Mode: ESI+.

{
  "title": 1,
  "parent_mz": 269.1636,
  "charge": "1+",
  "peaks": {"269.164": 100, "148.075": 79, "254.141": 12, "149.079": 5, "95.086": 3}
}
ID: [M+H]+ of C17H20N2O: Michler`s ketone, CN(C)c1ccc(C(=O)c2ccc(N(C)C)cc2)cc1. Likely class: Benzene and substituted derivatives. Confidence 0.95. Retention 9.3 min.
Possible structures for C17H20N2O [M+H]+ (probability): Michler`s ketone, CN(C)c1ccc(C(=O)c2ccc(N(C)C)cc2)cc1 0.95 | something else 0.05
Annotated peaks: 148.075 C9H10NO+ (*C(=O)c1ccc(N(C)C)cc1) | 254.141 C16H18N2O+• | 269.164 C17H21N2O+ precursor

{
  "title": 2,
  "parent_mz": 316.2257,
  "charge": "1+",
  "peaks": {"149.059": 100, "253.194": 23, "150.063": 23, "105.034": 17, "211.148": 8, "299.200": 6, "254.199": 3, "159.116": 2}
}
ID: Ion C20H30NO2+, likely [M+NH4]+ of C20H26O2; structure open. Confidence 0.95. Retention 9.3 min.
Possible structures for C20H26O2 [M+NH4]+ (probability): CC(C)c1ccc2c(c1)CC1OC(=O)C3(C)CCCC2(C)C13 0.10 | CC(C)c1ccc2c(c1)CCC1C3(C)CCCC21C(=O)OC3 (in silico) 0.06 | something else 0.84
Annotated peaks: 105.034 C7H5O+ | 149.059 C9H9O2+ | 211.148 C16H19+ | 253.194 C19H25+ loss of CH5NO2 | 299.200 C20H27O2+ loss of NH3

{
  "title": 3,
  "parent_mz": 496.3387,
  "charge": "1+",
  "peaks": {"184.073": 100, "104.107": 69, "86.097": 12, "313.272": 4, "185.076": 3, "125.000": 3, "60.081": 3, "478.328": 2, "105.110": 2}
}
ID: lysophosphatidylcholine; LPC 16:0; C24H50NO7P; [M+H]+. Branching and the place of the chain on the backbone are not determined. Retention 9.4 min.
Annotated peaks: 86.097 C5H12N+ | 104.107 C5H14NO+ | 184.073 C5H15NO4P+

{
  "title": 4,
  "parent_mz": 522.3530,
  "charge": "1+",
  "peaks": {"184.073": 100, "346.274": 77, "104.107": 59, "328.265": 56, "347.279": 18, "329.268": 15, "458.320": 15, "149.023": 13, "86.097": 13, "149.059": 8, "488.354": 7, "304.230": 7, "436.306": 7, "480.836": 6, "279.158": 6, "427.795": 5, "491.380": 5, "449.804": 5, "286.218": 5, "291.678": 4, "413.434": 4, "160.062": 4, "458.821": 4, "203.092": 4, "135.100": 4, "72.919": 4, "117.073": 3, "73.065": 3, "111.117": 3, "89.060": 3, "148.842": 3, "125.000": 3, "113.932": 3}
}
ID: Fragments are those of a lysophosphatidylcholine. Mass fits LPC 18:1, C26H52NO7P, as [M+H]+. Retention 9.5 min.
Annotated peaks: 86.097 C5H12N+ | 104.107 C5H14NO+ | 149.023 C8H5O3+ | 149.059 C9H9O2+ | 184.073 C5H15NO4P+ | 279.158 C16H23O4+

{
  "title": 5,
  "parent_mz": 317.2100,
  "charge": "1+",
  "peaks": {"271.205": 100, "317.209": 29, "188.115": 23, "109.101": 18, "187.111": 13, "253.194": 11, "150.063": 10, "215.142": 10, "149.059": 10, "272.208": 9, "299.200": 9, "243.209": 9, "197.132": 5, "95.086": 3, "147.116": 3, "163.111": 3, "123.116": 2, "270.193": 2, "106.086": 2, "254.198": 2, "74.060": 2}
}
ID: Ion formula C20H29O3+; adduct and structure open. Confidence 1.00. Retention 9.6 min.
Annotated peaks: 109.101 C8H13+ | 149.059 C9H9O2+ | 187.111 C13H15O+ | 197.132 C15H17+ | 215.142 C15H19O+ | 253.194 C19H25+ loss of CH2O2 + H2O | 271.205 C19H27O+ loss of CH2O2 | 299.200 C20H27O2+ loss of H2O | 317.209 C20H29O3+ precursor

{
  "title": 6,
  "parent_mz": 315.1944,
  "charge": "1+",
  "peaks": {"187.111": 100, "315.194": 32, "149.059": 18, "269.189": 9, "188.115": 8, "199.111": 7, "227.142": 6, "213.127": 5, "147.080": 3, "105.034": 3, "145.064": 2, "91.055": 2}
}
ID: [M+H]+ of 1,4a-dimethyl-9-oxo-7-propan-2-yl-3,4,10,10a-tetrahydro-2H-phenanthrene-1-carboxylic acid (C20H26O3); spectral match. CC(C)c1ccc2c(c1)C(=O)CC1C(C)(C(=O)O)CCCC21C. Compound class: Lipids and lipid-like molecules / Prenol lipids. Retention 9.6 min.
Annotated peaks: 145.064 C10H9O+ | 147.080 C10H11O+ | 187.111 C13H15O+ | 199.111 C14H15O+ | 213.127 C15H17O+ | 227.142 C16H19O+ loss of C4H8O2 | 269.189 C19H25O+ loss of CH2O2 | 315.194 C20H27O3+ precursor

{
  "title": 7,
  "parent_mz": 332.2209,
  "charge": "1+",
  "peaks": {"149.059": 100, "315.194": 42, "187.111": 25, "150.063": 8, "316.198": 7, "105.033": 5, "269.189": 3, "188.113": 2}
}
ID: Ion formula C20H30NO3+; adduct and structure open. Likely class: Prenol lipids. Confidence 0.99. Retention 9.6 min.
Annotated peaks: 105.033 C7H5O+ | 149.059 C9H9O2+ | 187.111 C13H15O+ | 315.194 C20H27O3+ loss of NH3

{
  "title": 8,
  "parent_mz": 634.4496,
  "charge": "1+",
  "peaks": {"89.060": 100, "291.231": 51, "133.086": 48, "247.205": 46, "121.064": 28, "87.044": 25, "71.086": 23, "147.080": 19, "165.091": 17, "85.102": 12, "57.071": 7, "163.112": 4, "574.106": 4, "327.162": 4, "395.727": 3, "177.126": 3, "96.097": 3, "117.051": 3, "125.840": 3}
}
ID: Tentative: Nonoxynol-9 (C33H60O10, [M+NH4]+), c1cc(CCCCCCCCC)ccc1OCCOCCOCCOCCOCCOCCOCCOCCOCCO, or a close isomer. Class: Phenol ethers. Retention 9.7 min.
Annotated peaks: 57.071 C4H9+ | 71.086 C5H11+ | 85.102 C6H13+ | 87.044 C4H7O2+ | 89.060 C4H9O2+ | 121.064 C8H9O+ | 133.086 C6H13O3+ | 147.080 C10H11O+ | 163.112 C11H15O+ | 165.091 C10H13O2+ | 247.205 C17H27O+ | 291.231 C19H31O2+

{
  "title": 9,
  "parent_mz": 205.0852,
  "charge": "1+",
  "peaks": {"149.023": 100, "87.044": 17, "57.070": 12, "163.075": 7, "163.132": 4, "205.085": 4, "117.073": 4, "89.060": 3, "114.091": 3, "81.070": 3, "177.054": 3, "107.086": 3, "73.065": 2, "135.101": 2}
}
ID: Ion formula C12H13O3+; adduct and structure open. Confidence 1.00. Retention 9.8 min.
Annotated peaks: 57.070 C4H9+ | 87.044 C4H7O2+ | 149.023 C8H5O3+ loss of C4H8 | 163.075 C10H11O2+ loss of C2H2O | 205.085 C12H13O3+ precursor

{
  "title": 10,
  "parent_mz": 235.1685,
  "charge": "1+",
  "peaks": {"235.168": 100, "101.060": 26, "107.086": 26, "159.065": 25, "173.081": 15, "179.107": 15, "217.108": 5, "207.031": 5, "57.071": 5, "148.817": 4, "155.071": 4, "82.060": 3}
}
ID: Ion C15H23O2+, likely [M+H]+ of C15H22O2; structure open. Likely class: Benzene and substituted derivatives. Confidence 0.98. Retention 9.8 min.
Possible structures for C15H22O2 [M+H]+ (probability): 3,5-Ditert-butyl-4-hydroxybenzaldehyde, CC(C)(C)c1cc(C=O)cc(C(C)(C)C)c1O 0.31 | 3,5-Di-tert-butylsalicylaldehyde, CC(C)(C)c1cc(C=O)c(O)c(C(C)(C)C)c1 0.07 | something else 0.62
Annotated peaks: 57.071 C4H9+ | 101.060 C5H9O2+ | 107.086 C8H11+ | 179.107 C11H15O2+ loss of C4H8 | 235.168 C15H23O2+ precursor

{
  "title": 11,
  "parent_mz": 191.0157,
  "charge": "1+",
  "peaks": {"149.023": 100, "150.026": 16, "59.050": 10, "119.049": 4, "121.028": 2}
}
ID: Unknown. Retention 9.9 min.

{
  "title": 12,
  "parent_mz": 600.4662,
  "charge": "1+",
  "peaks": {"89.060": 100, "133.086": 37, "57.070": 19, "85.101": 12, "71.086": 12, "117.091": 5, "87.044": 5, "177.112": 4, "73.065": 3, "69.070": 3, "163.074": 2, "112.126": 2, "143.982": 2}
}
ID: Putatively Polidocanol (C30H62O10, [M+NH4]+): C(COCCCCCCCCCCCC)OCCOCCOCCOCCOCCOCCOCCOCCO Chain, branch and double-bond positions are not determined. Compound class: Organic oxygen compounds / Organooxygen compounds. Retention 9.9 min.
Annotated peaks: 57.070 C4H9+ | 71.086 C5H11+ | 73.065 C4H9O+ | 85.101 C6H13+ | 89.060 C4H9O2+ | 117.091 C6H13O2+ | 133.086 C6H13O3+ | 177.112 C8H17O4+

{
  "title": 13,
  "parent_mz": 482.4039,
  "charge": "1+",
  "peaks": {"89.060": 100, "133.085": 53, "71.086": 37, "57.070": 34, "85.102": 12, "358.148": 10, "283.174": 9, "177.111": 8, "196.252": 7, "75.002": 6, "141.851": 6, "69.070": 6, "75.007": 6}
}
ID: Ion C25H56NO7+, likely [M+NH4]+ of C25H52O7; structure open. Likely class: Organooxygen compounds. Confidence 0.97. Retention 10.0 min.
Possible structures for C25H52O7 [M+NH4]+ (probability): CCCCCCCCCCCCCOCCOCCOCCOCCOCCOCCO 0.30 | CC(C)CCCCCCCCCCOCCOCCOCCOCCOCCOCCO 0.11 | something else 0.59
Annotated peaks: 57.070 C4H9+ | 69.070 C5H9+ | 71.086 C5H11+ | 85.102 C6H13+ | 283.174 C12H27O7+

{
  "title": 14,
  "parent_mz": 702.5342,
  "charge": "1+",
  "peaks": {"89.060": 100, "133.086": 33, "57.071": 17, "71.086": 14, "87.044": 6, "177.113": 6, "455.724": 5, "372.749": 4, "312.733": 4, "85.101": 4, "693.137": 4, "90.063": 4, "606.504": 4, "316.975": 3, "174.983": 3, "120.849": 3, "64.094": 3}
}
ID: Ion C35H76NO12+, likely [M+NH4]+ of C35H72O12; structure open. Likely class: Organooxygen compounds. Confidence 0.92. Retention 10.1 min.
Possible structures for C35H72O12 [M+NH4]+ (probability): CCCCCCCCCCCCCOCCOCCOCCOCCOCCOCCOCCOCCOCCOCCOCCO 0.30 | CC(C)CCCCCCCCCCOCCOCCOCCOCCOCCOCCOCCOCCOCCOCCOCCO 0.08 | something else 0.62
Annotated peaks: 57.071 C4H9+ | 71.086 C5H11+ | 87.044 C4H7O2+ | 89.060 C4H9O2+ | 133.086 C6H13O3+

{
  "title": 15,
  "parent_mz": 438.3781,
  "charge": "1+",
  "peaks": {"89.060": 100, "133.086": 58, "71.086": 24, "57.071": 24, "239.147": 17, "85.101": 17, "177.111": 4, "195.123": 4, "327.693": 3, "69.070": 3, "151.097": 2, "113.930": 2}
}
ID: Ion C23H52NO6+, likely [M+NH4]+ of C23H48O6; structure open. Likely class: Organooxygen compounds. Confidence 0.97. Retention 10.2 min.
Possible structures for C23H48O6 [M+NH4]+ (probability): 2-[2-[2-[2-(2-tridecoxyethoxy)ethoxy]ethoxy]ethoxy]ethanol, CCCCCCCCCCCCCOCCOCCOCCOCCOCCO 0.30 | something else 0.70
Annotated peaks: 57.071 C4H9+ | 71.086 C5H11+ | 85.101 C6H13+

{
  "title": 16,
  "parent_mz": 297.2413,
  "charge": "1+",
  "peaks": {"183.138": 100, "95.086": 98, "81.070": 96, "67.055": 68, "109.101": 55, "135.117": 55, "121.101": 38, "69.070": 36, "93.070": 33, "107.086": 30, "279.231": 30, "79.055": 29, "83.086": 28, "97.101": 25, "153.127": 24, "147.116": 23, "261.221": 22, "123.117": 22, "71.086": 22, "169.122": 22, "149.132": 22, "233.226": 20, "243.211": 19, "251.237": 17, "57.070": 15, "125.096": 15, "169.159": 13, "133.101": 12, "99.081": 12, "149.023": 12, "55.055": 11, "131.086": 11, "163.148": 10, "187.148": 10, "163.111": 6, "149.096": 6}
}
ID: Ion formula C18H33O3+; adduct and structure open. Confidence 1.00. Retention 10.3 min.
Annotated peaks: 55.055 C4H7+ | 57.070 C4H9+ | 67.055 C5H7+ | 69.070 C5H9+ | 71.086 C5H11+ | 79.055 C6H7+ | 81.070 C6H9+ | 83.086 C6H11+ | 93.070 C7H9+ | 95.086 C7H11+ | 97.101 C7H13+ | 99.081 C6H11O+ | 107.086 C8H11+ | 109.101 C8H13+ | 121.101 C9H13+ | 123.117 C9H15+ | 125.096 C8H13O+ | 131.086 C10H11+ | 133.101 C10H13+ | 135.117 C10H15+ | 147.116 C11H15+ | 149.096 C10H13O+ | 149.132 C11H17+ | 153.127 C10H17O+ | 163.111 C11H15O+ | 163.148 C12H19+ | 169.122 C10H17O2+ | 169.159 C11H21O+ | 183.138 C11H19O2+ | 233.226 C17H29+ loss of CH2O2 + H2O | 243.211 C18H27+ loss of 3 H2O | 251.237 C17H31O+ loss of CH2O2 | 261.221 C18H29O+ loss of 2 H2O | 279.231 C18H31O2+ loss of H2O

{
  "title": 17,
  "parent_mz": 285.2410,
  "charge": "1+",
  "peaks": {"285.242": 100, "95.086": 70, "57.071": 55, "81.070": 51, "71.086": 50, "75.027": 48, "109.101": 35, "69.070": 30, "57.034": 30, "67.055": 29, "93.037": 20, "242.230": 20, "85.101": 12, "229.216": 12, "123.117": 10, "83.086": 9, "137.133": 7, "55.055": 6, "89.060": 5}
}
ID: Ion formula C17H33O3+; adduct and structure open. Likely class: Glycerolipids. Confidence 1.00. Retention 10.3 min.
Annotated peaks: 55.055 C4H7+ | 57.034 C3H5O+ | 57.071 C4H9+ | 67.055 C5H7+ | 69.070 C5H9+ | 71.086 C5H11+ | 81.070 C6H9+ | 83.086 C6H11+ | 85.101 C6H13+ | 95.086 C7H11+ | 109.101 C8H13+ | 123.117 C9H15+ | 137.133 C10H17+ | 229.216 C14H29O2+ loss of C3H4O | 285.242 C17H33O3+ precursor

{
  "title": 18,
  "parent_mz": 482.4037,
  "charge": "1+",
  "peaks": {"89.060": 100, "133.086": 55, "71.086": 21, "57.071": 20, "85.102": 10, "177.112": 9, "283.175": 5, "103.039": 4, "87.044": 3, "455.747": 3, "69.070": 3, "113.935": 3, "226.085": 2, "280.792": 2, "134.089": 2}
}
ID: Ion C25H56NO7+, likely [M+NH4]+ of C25H52O7; structure open. Likely class: Organooxygen compounds. Confidence 0.98. Retention 10.3 min.
Possible structures for C25H52O7 [M+NH4]+ (probability): CCCCCCCCCCCCCOCCOCCOCCOCCOCCOCCO 0.30 | CC(C)CCCCCCCCCCOCCOCCOCCOCCOCCOCCO 0.11 | something else 0.59
Annotated peaks: 57.071 C4H9+ | 71.086 C5H11+ | 85.102 C6H13+ | 283.175 C12H27O7+

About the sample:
The study covers: Bacteria, Fungi
Instrument: Q Exactive Plus
Preparation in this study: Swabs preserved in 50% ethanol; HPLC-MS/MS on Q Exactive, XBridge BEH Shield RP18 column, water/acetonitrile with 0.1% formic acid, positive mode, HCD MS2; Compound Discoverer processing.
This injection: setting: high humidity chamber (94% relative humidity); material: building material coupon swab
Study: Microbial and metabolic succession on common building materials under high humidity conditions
Tags: metabolomics, built environment
Repository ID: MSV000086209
